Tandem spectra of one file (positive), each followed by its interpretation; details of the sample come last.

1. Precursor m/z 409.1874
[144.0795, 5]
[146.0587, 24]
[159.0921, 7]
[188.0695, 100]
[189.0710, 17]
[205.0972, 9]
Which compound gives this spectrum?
Ion formula C22H25N4O4+; adduct and structure open. Likely class: Indoles and derivatives. RT 67 s.
Structure candidates for C11H12N2O2 [2M+H]+, most likely first: 30% Tryptophan, NC(Cc1c[nH]c2ccccc12)C(=O)O | 70% none of these
Annotated peaks: 144.0795 C10H10N+ | 146.0587 C9H8NO+ | 159.0921 C10H11N2+ | 188.0695 C11H10NO2+ | 205.0972 C11H13N2O2+

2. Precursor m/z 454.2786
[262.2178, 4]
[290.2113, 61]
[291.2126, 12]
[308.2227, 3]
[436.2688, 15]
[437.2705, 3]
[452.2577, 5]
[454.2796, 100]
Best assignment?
Ion C24H40NO7+, likely [M+H]+ of C24H39NO7; structure open. RT 272 s.
Annotated peaks: 290.2113 C18H28NO2+ loss of C6H12O5 | 308.2227 C18H30NO3+ loss of C6H10O4 | 436.2688 C24H38NO6+ loss of H2O | 454.2796 precursor

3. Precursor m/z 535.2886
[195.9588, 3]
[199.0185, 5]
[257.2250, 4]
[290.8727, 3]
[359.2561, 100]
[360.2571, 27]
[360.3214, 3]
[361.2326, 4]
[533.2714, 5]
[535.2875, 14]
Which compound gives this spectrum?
Ion C27H44NaO9+, likely [M+Na]+ of C27H44O9; structure open. Likely class: Steroids and steroid derivatives. RT 317 s.
Structure candidates for C27H44O9 [M+Na]+, most likely first: 9% Pregnanetriol 3a-O-b-glucuronide, CC(O)C1(O)CCC2C3CCC4CC(OC5OC(C(=O)O)C(O)C(O)C5O)CCC4(C)C3CCC21C | 4% CC(O)C1CCC2C3CC(O)C4CC(OC5OC(C(=O)O)C(O)C(O)C5O)CCC4(C)C3CCC12C | 87% none of these
Annotated peaks: 257.2250 C19H29+ | 535.2875 precursor

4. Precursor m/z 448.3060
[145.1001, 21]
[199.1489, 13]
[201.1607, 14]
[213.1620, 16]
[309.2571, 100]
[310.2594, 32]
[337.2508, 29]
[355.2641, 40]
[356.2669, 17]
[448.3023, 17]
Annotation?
Ion formula C26H42NO5+; adduct and structure open. Likely class: Steroids and steroid derivatives. RT 337 s.
Annotated peaks: 145.1001 C11H13+ | 201.1607 C15H21+ | 213.1620 C16H21+ | 309.2571 C23H33+ loss of C3H9NO5 | 337.2508 C24H33O+ loss of C2H9NO4 | 355.2641 C24H35O2+ loss of C2H7NO3 | 448.3023 precursor

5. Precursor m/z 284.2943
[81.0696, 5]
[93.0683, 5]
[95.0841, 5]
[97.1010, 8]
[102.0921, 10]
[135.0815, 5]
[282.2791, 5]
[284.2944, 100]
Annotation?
Ion C18H38NO+, likely [M+H]+ of C18H37NO; structure open. RT 543 s.
Annotated peaks: 81.0696 C6H9+ | 93.0683 C7H9+ loss of C11H29NO | 95.0841 C7H11+ loss of C11H27NO | 97.1010 C7H13+ loss of C11H25NO | 102.0921 C5H12NO+ loss of C13H26 | 284.2944 precursor

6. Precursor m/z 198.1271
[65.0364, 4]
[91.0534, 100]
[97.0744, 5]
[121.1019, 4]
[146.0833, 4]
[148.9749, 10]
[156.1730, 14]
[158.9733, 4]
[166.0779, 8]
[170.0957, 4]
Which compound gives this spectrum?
Ion formula C14H16N+; adduct and structure open. Likely class: Benzene and substituted derivatives. RT 789 s.
Annotated peaks: 65.0364 C5H5+ loss of C9H11N | 91.0534 C7H7+ loss of C7H9N | 170.0957 C12H12N+ loss of C2H4

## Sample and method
Species: Homo sapiens
Acquired on: maXis
Study design: Untargeted metabolomics of human fecal and plasma samples, a subset of two larger datasets, matched between the two sample types.
Preparation in this study: C18 reversed-phase UPLC coupled to a Bruker Daltonics maXis Impact QTOF mass spectrometer for untargeted metabolomics.
Method: C18 RP-UPLC, Bruker maXis Impact
Project: ONR Fecal match - ONR Plasma match
Tags: human feces, human plasma
MassIVE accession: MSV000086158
